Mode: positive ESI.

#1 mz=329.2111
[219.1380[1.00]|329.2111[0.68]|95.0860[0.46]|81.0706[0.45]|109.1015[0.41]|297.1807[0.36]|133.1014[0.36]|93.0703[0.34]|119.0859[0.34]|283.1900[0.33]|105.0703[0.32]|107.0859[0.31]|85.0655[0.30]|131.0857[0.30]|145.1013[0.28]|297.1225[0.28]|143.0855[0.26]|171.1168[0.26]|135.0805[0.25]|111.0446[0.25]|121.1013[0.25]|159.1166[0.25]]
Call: The ion is C21H29O3+. (p = 1.00). Elutes at 628 s.
Peak assignments: 81.0706 C6H9+ | 85.0655 C5H9O+ | 93.0703 C7H9+ | 95.0860 C7H11+ | 105.0703 C8H9+ | 107.0859 C8H11+ | 109.1015 C8H13+ | 111.0446 C6H7O2+ | 119.0859 C9H11+ | 131.0857 C10H11+ (C11H18O3 lost) | 135.0805 C9H11O+ (C12H18O2 lost) | 143.0855 C11H11+ (C10H18O3 lost) | 159.1166 C12H15+ (C9H14O3 lost) | 171.1168 C13H15+ (C8H14O3 lost) | 219.1380 C14H19O2+ (C7H10O lost) | 329.2111 precursor

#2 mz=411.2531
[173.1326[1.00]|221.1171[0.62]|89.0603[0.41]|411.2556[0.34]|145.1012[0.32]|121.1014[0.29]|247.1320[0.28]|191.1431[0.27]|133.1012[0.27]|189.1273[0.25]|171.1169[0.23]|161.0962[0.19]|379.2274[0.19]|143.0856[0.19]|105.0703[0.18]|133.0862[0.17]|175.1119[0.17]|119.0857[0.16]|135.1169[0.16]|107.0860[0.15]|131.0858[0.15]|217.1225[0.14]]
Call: The ion is C26H35O4+. (p = 0.94). Elutes at 637 s.
Peak assignments: 105.0703 C8H9+ | 107.0860 C8H11+ | 119.0857 C9H11+ | 131.0858 C10H11+ | 135.1169 C10H15+ | 143.0856 C11H11+ | 161.0962 C11H13O+ | 171.1169 C13H15+ | 173.1326 C13H17+ | 175.1119 C12H15O+ | 189.1273 C13H17O+ | 191.1431 C13H19O+ | 217.1225 C14H17O2+ (C12H18O2 lost) | 221.1171 C13H17O3+ (C13H18O lost) | 379.2274 C25H31O3+ (CH4O lost) | 411.2556 precursor

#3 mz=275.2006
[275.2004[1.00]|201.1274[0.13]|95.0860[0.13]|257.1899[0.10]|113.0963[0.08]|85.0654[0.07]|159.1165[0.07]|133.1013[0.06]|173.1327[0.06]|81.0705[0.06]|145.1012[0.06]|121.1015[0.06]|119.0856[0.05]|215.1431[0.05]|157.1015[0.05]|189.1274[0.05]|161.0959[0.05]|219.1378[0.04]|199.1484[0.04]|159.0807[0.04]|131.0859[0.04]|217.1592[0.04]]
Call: The ion is C18H27O2+. (p = 1.00). Elutes at 644 s.
Peak assignments: 81.0705 C6H9+ (C12H18O2 lost) | 85.0654 C5H9O+ (C13H18O lost) | 95.0860 C7H11+ (C11H16O2 lost) | 113.0963 C7H13O+ (C11H14O lost) | 119.0856 C9H11+ (C9H16O2 lost) | 131.0859 C10H11+ (C8H16O2 lost) | 157.1015 C12H13+ (C6H14O2 lost) | 159.0807 C11H11O+ (C7H16O lost) | 159.1165 C12H15+ (C6H12O2 lost) | 161.0959 C11H13O+ (C7H14O lost) | 173.1327 C13H17+ (C5H10O2 lost) | 189.1274 C13H17O+ (C5H10O lost) | 199.1484 C15H19+ (C3H8O2 lost) | 201.1274 C14H17O+ (C4H10O lost) | 215.1431 C15H19O+ (C3H8O lost) | 217.1592 C15H21O+ (C3H6O lost) | 219.1378 C14H19O2+ (C4H8 lost) | 275.2004 precursor

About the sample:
Source given for the study: environmental samples
Acquired on: Q Exactive
Preparation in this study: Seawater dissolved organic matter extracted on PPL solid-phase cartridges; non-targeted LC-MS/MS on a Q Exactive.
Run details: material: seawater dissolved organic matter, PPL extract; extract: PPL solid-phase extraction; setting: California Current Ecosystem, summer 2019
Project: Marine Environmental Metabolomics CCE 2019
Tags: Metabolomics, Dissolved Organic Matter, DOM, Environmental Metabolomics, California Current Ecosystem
